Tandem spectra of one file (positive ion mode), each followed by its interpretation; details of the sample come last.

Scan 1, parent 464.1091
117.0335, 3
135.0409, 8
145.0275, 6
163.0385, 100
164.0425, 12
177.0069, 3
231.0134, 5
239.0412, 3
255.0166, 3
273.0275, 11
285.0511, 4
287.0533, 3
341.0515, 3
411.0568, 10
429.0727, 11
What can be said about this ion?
Precursor ion composition C21H15FN7O5+; no structure assigned. Retention 2.0 min.
Peaks: 145.0275 = C9H5O2+; 429.0727 = C21H10FN6O4+ loss of H2O + NH3

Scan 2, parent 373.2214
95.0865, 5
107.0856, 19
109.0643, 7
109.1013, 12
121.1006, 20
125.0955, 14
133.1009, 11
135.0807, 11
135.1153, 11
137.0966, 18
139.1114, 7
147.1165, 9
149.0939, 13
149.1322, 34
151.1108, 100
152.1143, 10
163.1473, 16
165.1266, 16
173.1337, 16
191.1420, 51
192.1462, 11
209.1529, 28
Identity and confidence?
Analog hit: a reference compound | CC(=O)CCC1=C(C)C(OC2OC(CO)C(O)C(O)C2O)C(O)CC1(C)C | [M+H]+ | delta -15.9949 | -O. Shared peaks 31, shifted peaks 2. So [M+H]+ of C19H32O7. Treat the relationship as a lead only. Retention 3.5 min.
Peaks: 107.0856 = C8H11+; 109.0643 = C7H9O+; 109.1013 = C8H13+; 121.1006 = C9H13+; 125.0955 = C8H13O+; 133.1009 = C10H13+; 135.0807 = C9H11O+; 135.1153 = C10H15+; 139.1114 = C9H15O+; 147.1165 = C11H15+; 149.1322 = C11H17+; 151.1108 = C10H15O+; 163.1473 = C12H19+; 191.1420 = C13H19O+ loss of C6H14O6; 209.1529 = C13H21O2+ loss of C6H12O5

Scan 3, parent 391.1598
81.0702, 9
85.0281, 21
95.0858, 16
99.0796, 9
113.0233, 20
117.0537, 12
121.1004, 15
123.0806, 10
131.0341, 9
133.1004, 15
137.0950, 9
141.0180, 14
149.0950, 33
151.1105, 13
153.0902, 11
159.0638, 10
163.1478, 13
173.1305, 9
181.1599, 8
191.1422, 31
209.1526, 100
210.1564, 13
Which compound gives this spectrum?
Formula C17H26O10 ([M+H]+), rings plus double bonds: 5. No structure assigned. Retention 3.1 min.
Peaks: 81.0702 = C6H9+; 85.0281 = C4H5O2+; 95.0858 = C7H11+; 99.0796 = C6H11O+; 113.0233 = C5H5O3+; 117.0537 = C5H9O3+; 121.1004 = C9H13+; 123.0806 = C8H11O+; 131.0341 = C5H7O4+; 133.1004 = C10H13+; 137.0950 = C9H13O+; 141.0180 = C6H5O4+; 149.0950 = C10H13O+; 151.1105 = C10H15O+; 153.0902 = C9H13O2+; 159.0638 = C7H11O4+; 163.1478 = C12H19+; 191.1422 = C13H19O+; 209.1526 = C13H21O2+ loss of C4H6O8

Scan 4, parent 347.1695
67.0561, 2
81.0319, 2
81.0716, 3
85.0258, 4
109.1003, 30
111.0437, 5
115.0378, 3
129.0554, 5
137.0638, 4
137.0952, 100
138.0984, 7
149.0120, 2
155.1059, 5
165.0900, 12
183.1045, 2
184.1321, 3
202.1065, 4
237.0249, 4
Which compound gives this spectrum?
The ion is C16H27O8+. Estimated probability 0.99. Retention 3.3 min.
Peaks: 109.1003 = C8H13+; 111.0437 = C6H7O2+; 137.0952 = C9H13O+; 155.1059 = C9H15O2+ loss of C7H12O6; 165.0900 = C10H13O2+ loss of C6H14O6

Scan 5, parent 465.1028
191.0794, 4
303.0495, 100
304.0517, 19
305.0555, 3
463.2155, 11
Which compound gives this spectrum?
Level 2: Hyperoside | C21H20O12 | [M+H]+ | O=c1c(OC2OC(CO)C(O)C(O)C2O)c(-c2ccc(O)c(O)c2)oc2cc(O)cc(O)c12 The isomer Isoquercitroside (O=c1c(OC2OC(C(O)CO)C(O)C2O)c(-c2ccc(O)c(O)c2)oc2cc(O)cc(O)c12) fits about as well. (Phenylpropanoids and polyketides / Flavonoids). Retention 3.3 min.
Peaks: 303.0495 = C15H11O7+ loss of C6H10O5

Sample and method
Source given for the study: food metagenome
Mass spectrometer: maXis
Time: day 6 of fermentation
Material: supernatant from fermenting juice
Latitude and longitude as deposited: 33.07 N, 116.59 W
Strain: apple variety Fuji
Extract: methanol
Method: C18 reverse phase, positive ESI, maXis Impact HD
Data set: GFOP - Food - Plate1-26;28
